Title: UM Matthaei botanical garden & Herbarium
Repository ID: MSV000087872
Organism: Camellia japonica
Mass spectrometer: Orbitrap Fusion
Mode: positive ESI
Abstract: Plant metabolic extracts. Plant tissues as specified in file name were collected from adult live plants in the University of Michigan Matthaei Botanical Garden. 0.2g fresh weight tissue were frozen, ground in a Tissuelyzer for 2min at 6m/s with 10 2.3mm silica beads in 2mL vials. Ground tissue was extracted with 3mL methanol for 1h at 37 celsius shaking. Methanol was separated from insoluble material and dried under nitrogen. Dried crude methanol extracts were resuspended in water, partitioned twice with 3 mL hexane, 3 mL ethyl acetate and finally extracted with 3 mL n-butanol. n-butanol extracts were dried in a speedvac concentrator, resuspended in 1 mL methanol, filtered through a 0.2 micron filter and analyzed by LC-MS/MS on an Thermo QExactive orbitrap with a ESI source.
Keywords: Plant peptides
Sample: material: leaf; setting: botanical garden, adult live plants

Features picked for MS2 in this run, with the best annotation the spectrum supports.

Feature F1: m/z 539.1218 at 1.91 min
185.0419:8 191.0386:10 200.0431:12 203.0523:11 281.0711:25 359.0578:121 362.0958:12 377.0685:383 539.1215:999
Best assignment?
Likely formula C18H28O17 ([M+Na]+, ion C18H28NaO17+).
Structure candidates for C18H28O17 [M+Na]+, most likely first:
- O=C(O)CC(O)(CC(=O)OCC1(OC2OC(CO)C(O)C(O)C2O)OC(CO)C(O)C1O)C(=O)O: 16%
- O=C(O)CC(O)(CC(=O)OCC1OC(OC2(CO)OC(CO)C(O)C2O)C(O)C(O)C1O)C(=O)O: 14%
- O=C(O)CC(O)(CC(=O)OC1C(O)C(CO)OC1(CO)OC1OC(CO)C(O)C(O)C1O)C(=O)O: 4%
- O=C(O)CC(O)(CC(=O)OC1C(OC2C(CO)OC(O)C(O)C2O)OC(CO)C(O)C1O)C(=O)O: 4%
- something else: 62%
Fragment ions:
- 359.0578 = C12H16NaO11+ (C6H12O6 lost)
- 377.0685 = C12H18NaO12+ (C6H10O5 lost)
- 539.1215 = precursor

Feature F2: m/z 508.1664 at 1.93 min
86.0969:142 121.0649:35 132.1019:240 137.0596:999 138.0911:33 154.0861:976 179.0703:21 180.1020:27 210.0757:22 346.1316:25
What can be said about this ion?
Level 4: C20H30NO14+.
Fragment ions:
- 137.0596 = C8H9O2+
- 154.0861 = C8H12NO2+

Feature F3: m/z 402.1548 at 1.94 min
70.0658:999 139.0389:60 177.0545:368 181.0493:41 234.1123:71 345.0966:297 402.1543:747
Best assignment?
Best ion formula, uncertain: C21H24NO7+.
Fragment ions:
- 70.0658 = C4H8N+
- 139.0389 = C7H7O3+
- 177.0545 = C10H9O3+
- 181.0493 = C9H9O4+
- 234.1123 = C13H16NO3+ (C8H8O4 lost)
- 345.0966 = C18H17O7+ (C3H7N lost)
- 402.1543 = precursor

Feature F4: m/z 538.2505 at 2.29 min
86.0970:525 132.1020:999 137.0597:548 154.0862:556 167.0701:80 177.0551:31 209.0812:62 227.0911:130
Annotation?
Best ion formula, uncertain: C23H40NO13+.
Fragment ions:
- 86.0970 = C5H12N+
- 132.1020 = C6H14NO2+
- 137.0597 = C8H9O2+
- 154.0862 = C8H12NO2+
- 167.0701 = C9H11O3+
- 209.0812 = C11H13O4+
- 227.0911 = C11H15O5+

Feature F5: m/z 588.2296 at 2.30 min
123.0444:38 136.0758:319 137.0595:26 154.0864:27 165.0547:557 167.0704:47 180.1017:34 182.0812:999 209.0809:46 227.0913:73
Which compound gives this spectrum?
Level 4: C26H38NO14+.
Fragment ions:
- 165.0547 = C9H9O3+
- 167.0704 = C9H11O3+
- 182.0812 = C9H12NO3+
- 209.0809 = C11H13O4+
- 227.0913 = C11H15O5+

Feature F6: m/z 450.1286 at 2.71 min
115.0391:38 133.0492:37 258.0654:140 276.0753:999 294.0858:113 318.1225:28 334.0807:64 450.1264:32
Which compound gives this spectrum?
Unassigned.

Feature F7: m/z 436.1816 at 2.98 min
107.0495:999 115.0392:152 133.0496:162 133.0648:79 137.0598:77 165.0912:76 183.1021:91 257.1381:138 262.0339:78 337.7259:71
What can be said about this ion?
Likely formula C18H26O11 ([M+NH4]+, ion C18H30NO11+).
Structure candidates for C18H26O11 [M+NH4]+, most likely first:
- OCc1ccccc1OC1OC(COC2OCC(O)(CO)C2O)C(O)C(O)C1O: 3%
- OCc1ccc(OC2OC(COC3OCC(O)(CO)C3O)C(O)C(O)C2O)cc1: 3%
- OCC1(O)COC(OCC2OC(OCc3ccc(O)cc3)C(O)C(O)C2O)C1O: 3%
- OCC1OC(OCc2ccc(O)cc2)C(O)C(O)C1(O)C1OCC(O)(CO)C1O: 3%
- something else: 88%
Fragment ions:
- 107.0495 = C7H7O+
- 115.0392 = C5H7O3+
- 133.0496 = C5H9O4+
- 133.0648 = C9H9O+
- 137.0598 = C8H9O2+
- 165.0912 = C10H13O2+
- 183.1021 = C10H15O3+
- 257.1381 = C13H21O5+ (C5H9NO6 lost)

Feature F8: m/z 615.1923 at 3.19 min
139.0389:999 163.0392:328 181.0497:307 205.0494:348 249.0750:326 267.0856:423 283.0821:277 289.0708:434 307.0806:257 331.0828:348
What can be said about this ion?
Likely formula C27H34O16 ([M+H]+, ion C27H35O16+). Likely class: Flavonoids.
Fragment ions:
- 139.0389 = C7H7O3+
- 163.0392 = C9H7O3+
- 181.0497 = C9H9O4+
- 205.0494 = C11H9O4+
- 249.0750 = C13H13O5+
- 267.0856 = C13H15O6+
- 283.0821 = C13H15O7+
- 289.0708 = C15H13O6+
- 307.0806 = C15H15O7+
- 331.0828 = C17H15O7+

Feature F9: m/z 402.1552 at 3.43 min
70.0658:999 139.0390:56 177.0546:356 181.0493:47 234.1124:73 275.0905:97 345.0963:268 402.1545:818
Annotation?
Best ion formula, uncertain: C21H24NO7+.
Fragment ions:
- 70.0658 = C4H8N+
- 139.0390 = C7H7O3+
- 177.0546 = C10H9O3+
- 181.0493 = C9H9O4+
- 234.1124 = C13H16NO3+ (C8H8O4 lost)
- 345.0963 = C18H17O7+ (C3H7N lost)
- 402.1545 = precursor

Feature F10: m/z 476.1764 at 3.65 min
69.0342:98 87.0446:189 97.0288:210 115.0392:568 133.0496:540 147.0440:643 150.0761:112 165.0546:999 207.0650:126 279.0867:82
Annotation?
Level 3: related to the [M+NH4]+ ion of a known compound, O=C(O)CCc1cc2ccoc2cc1OC1OC(COC2OCC(O)(CO)C2O)C(O)C(O)C1O, with -C2H2O (-42.0106 Da). 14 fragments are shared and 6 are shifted. Likely C20H26O12, observed as [M+NH4]+. The formula is firmer than the structure.
Fragment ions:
- 69.0342 = C4H5O+
- 87.0446 = C4H7O2+
- 97.0288 = C5H5O2+
- 115.0392 = C5H7O3+
- 133.0496 = C5H9O4+
- 147.0440 = C9H7O2+
- 150.0761 = C5H12NO4+
- 165.0546 = C9H9O3+
- 207.0650 = C11H11O4+
- 279.0867 = C14H15O6+ (C6H15NO6 lost)

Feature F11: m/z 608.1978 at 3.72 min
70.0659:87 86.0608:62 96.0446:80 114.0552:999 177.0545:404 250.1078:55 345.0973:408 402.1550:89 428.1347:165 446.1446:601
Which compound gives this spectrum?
Composition C28H34NO14+; not identified further.
Fragment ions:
- 70.0659 = C4H8N+
- 86.0608 = C4H8NO+
- 96.0446 = C5H6NO+
- 114.0552 = C5H8NO2+
- 177.0545 = C10H9O3+
- 250.1078 = C13H16NO4+
- 345.0973 = C18H17O7+
- 402.1550 = C21H24NO7+
- 428.1347 = C22H22NO8+ (C6H12O6 lost)
- 446.1446 = C22H24NO9+ (C6H10O5 lost)

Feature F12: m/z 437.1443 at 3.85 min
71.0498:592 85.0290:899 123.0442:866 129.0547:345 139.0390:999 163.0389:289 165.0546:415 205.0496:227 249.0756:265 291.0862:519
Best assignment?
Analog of Astilbin (CC1OC(OC2C(=O)c3c(O)cc(O)cc3OC2c2ccc(O)c(O)c2)C(O)C(O)C1O); mass difference -13.9793, +H2 -O. 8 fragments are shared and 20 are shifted. Ion C21H25O10+, neutral C21H24O10. The link is tentative.
Fragment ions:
- 71.0498 = C4H7O+
- 85.0290 = C4H5O2+
- 123.0442 = C7H7O2+
- 129.0547 = C6H9O3+
- 139.0390 = C7H7O3+
- 163.0389 = C9H7O3+
- 165.0546 = C9H9O3+
- 205.0496 = C11H9O4+
- 249.0756 = C13H13O5+ (C8H12O5 lost)
- 291.0862 = C15H15O6+ (C6H10O4 lost)
